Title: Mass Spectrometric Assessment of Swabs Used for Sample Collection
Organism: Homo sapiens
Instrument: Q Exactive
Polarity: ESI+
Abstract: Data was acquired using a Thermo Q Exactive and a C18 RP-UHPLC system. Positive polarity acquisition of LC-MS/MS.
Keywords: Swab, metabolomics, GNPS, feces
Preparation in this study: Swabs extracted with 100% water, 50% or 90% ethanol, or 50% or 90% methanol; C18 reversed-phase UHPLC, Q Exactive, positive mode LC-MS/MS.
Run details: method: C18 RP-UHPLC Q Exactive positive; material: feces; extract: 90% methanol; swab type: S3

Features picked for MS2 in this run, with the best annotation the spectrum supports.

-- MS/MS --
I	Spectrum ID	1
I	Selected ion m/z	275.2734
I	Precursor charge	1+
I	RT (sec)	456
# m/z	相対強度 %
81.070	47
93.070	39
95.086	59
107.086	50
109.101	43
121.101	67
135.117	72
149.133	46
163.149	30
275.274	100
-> Ion formula C20H35+; adduct and structure open. (p = 1.00).
Peaks:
  275.274 C20H35+ (precursor)
  163.149 C12H19+ loss of C8H16
  149.133 C11H17+ loss of C9H18
  135.117 C10H15+ loss of C10H20
  109.101 C8H13+ loss of C12H22
  107.086 C8H11+ loss of C12H24
  95.086 C7H11+ loss of C13H24
  93.070 C7H9+ loss of C13H26
  81.070 C6H9+ loss of C14H26

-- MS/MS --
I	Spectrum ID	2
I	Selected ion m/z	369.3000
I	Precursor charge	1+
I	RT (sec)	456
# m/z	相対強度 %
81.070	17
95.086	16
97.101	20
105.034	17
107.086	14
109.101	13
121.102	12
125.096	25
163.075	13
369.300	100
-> Best formula C22H40O4 as [M+H]+; not identified further.
Peaks:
  369.300 C22H41O4+ (precursor)
  163.075 C10H11O2+
  109.101 C8H13+
  107.086 C8H11+
  105.034 C7H5O+
  97.101 C7H13+
  95.086 C7H11+
  81.070 C6H9+

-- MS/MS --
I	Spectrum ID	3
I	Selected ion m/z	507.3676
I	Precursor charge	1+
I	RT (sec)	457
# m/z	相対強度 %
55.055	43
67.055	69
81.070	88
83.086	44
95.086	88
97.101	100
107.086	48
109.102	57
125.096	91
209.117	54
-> Ion formula C30H51O6+; adduct and structure open. (p = 0.98).
Peaks:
  209.117 C12H17O3+
  109.102 C8H13+
  107.086 C8H11+
  97.101 C7H13+
  95.086 C7H11+
  83.086 C6H11+
  81.070 C6H9+
  67.055 C5H7+
  55.055 C4H7+

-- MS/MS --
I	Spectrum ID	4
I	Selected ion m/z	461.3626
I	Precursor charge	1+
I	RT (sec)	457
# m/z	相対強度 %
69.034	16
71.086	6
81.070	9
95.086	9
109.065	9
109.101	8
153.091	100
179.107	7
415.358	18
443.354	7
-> Ion formula C29H49O4+; adduct and structure open. (p = 0.99).
Peaks:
  443.354 C29H47O3+ loss of H2O
  415.358 C28H47O2+ loss of CH2O2
  179.107 C11H15O2+
  153.091 C9H13O2+
  109.101 C8H13+
  109.065 C7H9O+
  95.086 C7H11+
  81.070 C6H9+
  71.086 C5H11+
  69.034 C4H5O+

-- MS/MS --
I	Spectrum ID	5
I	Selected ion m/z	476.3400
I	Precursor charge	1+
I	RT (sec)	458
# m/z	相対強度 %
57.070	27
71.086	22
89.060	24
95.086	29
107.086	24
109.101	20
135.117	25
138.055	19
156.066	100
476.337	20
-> Best formula C25H49NO5S as [M+H]+; not identified further.
Peaks:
  476.337 C25H50NO5S+ (precursor)
  156.066 C7H10NO3+
  138.055 C7H8NO2+
  135.117 C10H15+
  109.101 C8H13+
  107.086 C8H11+
  95.086 C7H11+
  71.086 C5H11+
  57.070 C4H9+

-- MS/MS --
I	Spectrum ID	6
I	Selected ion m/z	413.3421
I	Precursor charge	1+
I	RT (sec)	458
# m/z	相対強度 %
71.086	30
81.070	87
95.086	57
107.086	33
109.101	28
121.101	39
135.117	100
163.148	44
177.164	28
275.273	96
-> Ion formula C28H45O2+; adduct and structure open. (p = 0.96).
Peaks:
  275.273 C20H35+ loss of C8H10O2
  177.164 C13H21+
  163.148 C12H19+
  135.117 C10H15+
  109.101 C8H13+
  107.086 C8H11+
  95.086 C7H11+
  81.070 C6H9+
  71.086 C5H11+

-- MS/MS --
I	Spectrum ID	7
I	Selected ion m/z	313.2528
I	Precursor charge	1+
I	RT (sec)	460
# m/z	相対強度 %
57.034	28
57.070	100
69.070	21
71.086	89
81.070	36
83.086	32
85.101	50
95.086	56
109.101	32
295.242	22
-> Ion formula C22H33O+; adduct and structure open. (p = 0.99).
Peaks:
  295.242 C22H31+ loss of H2O
  109.101 C8H13+
  95.086 C7H11+
  85.101 C6H13+
  83.086 C6H11+
  81.070 C6H9+
  71.086 C5H11+
  69.070 C5H9+
  57.070 C4H9+
  57.034 C3H5O+

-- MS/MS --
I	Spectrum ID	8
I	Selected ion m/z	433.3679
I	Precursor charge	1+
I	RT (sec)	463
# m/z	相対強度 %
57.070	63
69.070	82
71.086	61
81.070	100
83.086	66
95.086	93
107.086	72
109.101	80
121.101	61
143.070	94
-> Ion formula C28H49O3+; adduct and structure open. (p = 0.93).
Peaks:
  143.070 C7H11O3+
  109.101 C8H13+
  107.086 C8H11+
  95.086 C7H11+
  83.086 C6H11+
  81.070 C6H9+
  71.086 C5H11+
  69.070 C5H9+
  57.070 C4H9+

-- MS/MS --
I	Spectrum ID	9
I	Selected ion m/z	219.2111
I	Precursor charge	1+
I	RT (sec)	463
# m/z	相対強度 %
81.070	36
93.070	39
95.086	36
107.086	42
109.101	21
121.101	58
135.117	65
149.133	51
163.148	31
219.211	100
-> Ion formula C16H27+; adduct and structure open. (p = 1.00).
Peaks:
  219.211 C16H27+ (precursor)
  163.148 C12H19+ loss of C4H8
  149.133 C11H17+ loss of C5H10
  135.117 C10H15+ loss of C6H12
  109.101 C8H13+ loss of C8H14
  107.086 C8H11+ loss of C8H16
  95.086 C7H11+ loss of C9H16
  93.070 C7H9+ loss of C9H18
  81.070 C6H9+ loss of C10H18

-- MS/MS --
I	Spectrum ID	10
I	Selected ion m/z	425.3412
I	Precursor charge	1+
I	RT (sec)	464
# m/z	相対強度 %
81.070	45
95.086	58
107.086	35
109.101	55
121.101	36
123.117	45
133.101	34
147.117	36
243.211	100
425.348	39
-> Ion formula C29H45O2+; adduct and structure open. (p = 0.90).
Peaks:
  243.211 C18H27+ loss of C11H18O2
  147.117 C11H15+
  123.117 C9H15+
  109.101 C8H13+
  107.086 C8H11+
  95.086 C7H11+
  81.070 C6H9+

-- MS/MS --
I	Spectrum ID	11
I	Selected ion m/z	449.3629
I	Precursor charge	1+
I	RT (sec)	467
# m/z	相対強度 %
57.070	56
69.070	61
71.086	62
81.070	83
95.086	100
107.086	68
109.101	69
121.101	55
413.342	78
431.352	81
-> Ion formula C28H49O4+; adduct and structure open. (p = 0.98).
Peaks:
  431.352 C28H47O3+ loss of H2O
  413.342 C28H45O2+ loss of 2 H2O
  109.101 C8H13+
  107.086 C8H11+
  95.086 C7H11+
  81.070 C6H9+
  71.086 C5H11+
  69.070 C5H9+
  57.070 C4H9+

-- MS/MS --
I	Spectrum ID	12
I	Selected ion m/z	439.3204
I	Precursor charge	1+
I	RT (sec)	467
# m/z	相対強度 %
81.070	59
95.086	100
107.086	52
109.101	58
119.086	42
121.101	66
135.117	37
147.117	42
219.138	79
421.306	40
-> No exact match. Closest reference: a known compound, CC(=CCCC(C)C1CCC2(C)C3=CCC4C(C)(C)C(=O)CCC4(C)C3CCC12C)C(=O)O ([M+H]+ 455.3520), shifted by -16.0313 (-CH4). 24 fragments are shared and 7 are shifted. That gives C29H42O3 ([M+H]+). Treat the relationship as a lead only.
Peaks:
  219.138 C14H19O2+
  147.117 C11H15+
  135.117 C10H15+
  119.086 C9H11+
  109.101 C8H13+
  107.086 C8H11+
  95.086 C7H11+
  81.070 C6H9+

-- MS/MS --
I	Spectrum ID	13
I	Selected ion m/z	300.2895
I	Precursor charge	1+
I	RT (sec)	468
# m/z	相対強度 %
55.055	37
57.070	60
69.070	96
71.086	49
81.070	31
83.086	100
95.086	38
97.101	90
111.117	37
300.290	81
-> Ion formula C18H38NO2+; adduct and structure open. Likely class: Fatty Acyls. (p = 1.00).
Peaks:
  300.290 C18H38NO2+ (precursor)
  111.117 C8H15+ loss of C10H23NO2
  97.101 C7H13+
  95.086 C7H11+
  83.086 C6H11+
  81.070 C6H9+
  71.086 C5H11+
  69.070 C5H9+
  57.070 C4H9+
  55.055 C4H7+

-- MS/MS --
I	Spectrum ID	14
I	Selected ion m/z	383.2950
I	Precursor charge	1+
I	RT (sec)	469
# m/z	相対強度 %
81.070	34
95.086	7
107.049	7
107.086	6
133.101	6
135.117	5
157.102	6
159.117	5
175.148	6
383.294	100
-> Ion formula C26H39O2+; adduct and structure open. (p = 0.99).
Peaks:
  383.294 C26H39O2+ (precursor)
  175.148 C13H19+
  159.117 C12H15+
  157.102 C12H13+
  135.117 C10H15+
  107.086 C8H11+
  107.049 C7H7O+
  95.086 C7H11+
  81.070 C6H9+

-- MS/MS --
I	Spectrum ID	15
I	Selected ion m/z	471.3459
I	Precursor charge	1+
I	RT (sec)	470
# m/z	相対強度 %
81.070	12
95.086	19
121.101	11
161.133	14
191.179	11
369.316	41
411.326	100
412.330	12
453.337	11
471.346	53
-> Formula only (level 4): ion C30H47O4+; adduct uncertain.
Peaks:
  471.346 C30H47O4+ (precursor)
  453.337 C30H45O3+ loss of H2O
  411.326 C28H43O2+ loss of C2H4O2
  369.316 C26H41O+ loss of C4H6O3
  191.179 C14H23+
  161.133 C12H17+
  95.086 C7H11+
  81.070 C6H9+

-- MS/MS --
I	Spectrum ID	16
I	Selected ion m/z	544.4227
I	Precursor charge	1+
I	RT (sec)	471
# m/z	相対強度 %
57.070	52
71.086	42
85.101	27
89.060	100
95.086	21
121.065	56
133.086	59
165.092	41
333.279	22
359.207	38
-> Ion C30H58NO7+, likely [M+NH4]+ of C30H54O7; structure open. Likely class: Benzene and substituted derivatives. (p = 0.98).
Peaks:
  359.207 C18H31O7+ loss of C12H27N
  165.092 C10H13O2+
  121.065 C8H9O+
  95.086 C7H11+
  85.101 C6H13+
  71.086 C5H11+
  57.070 C4H9+

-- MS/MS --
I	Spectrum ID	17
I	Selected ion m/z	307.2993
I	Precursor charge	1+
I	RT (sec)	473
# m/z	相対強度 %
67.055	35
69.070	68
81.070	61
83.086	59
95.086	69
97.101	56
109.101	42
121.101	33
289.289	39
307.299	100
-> Ion formula C21H39O+; adduct and structure open. (p = 0.99).
Peaks:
  307.299 C21H39O+ (precursor)
  289.289 C21H37+ loss of H2O
  109.101 C8H13+ loss of C13H26O
  97.101 C7H13+
  95.086 C7H11+
  83.086 C6H11+
  81.070 C6H9+
  69.070 C5H9+
  67.055 C5H7+

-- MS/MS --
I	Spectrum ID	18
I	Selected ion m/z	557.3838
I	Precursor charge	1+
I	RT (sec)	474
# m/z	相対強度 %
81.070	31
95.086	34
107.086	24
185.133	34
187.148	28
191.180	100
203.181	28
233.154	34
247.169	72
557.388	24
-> Ion C34H53O6+, likely [M+H]+ of C34H52O6; structure open. Likely class: Prenol lipids. (p = 0.94).
Peaks:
  557.388 C34H53O6+ (precursor)
  247.169 C16H23O2+
  233.154 C15H21O2+
  203.181 C15H23+
  191.180 C14H23+
  187.148 C14H19+
  185.133 C14H17+
  107.086 C8H11+
  95.086 C7H11+
  81.070 C6H9+

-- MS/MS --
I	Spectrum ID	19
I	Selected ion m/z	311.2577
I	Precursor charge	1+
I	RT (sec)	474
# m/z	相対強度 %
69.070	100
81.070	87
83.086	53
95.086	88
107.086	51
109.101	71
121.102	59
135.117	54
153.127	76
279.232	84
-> Ion formula C19H35O3+; adduct and structure open. Likely class: Fatty Acyls. (p = 1.00).
Peaks:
  279.232 C18H31O2+ loss of CH4O
  153.127 C10H17O+ loss of C9H18O2
  135.117 C10H15+ loss of C9H20O3
  109.101 C8H13+
  107.086 C8H11+
  95.086 C7H11+
  83.086 C6H11+
  81.070 C6H9+
  69.070 C5H9+

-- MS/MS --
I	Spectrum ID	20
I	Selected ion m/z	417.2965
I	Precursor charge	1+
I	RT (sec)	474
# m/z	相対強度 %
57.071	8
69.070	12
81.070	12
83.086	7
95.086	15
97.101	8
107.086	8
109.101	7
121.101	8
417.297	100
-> Ion C24H42NaO4+, likely [M+Na]+ of C24H42O4; structure open. (p = 0.75).
Peaks:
  417.297 C24H42NaO4+ (precursor)
  109.101 C8H13+
  107.086 C8H11+
  97.101 C7H13+
  95.086 C7H11+
  83.086 C6H11+
  81.070 C6H9+
  69.070 C5H9+
  57.071 C4H9+
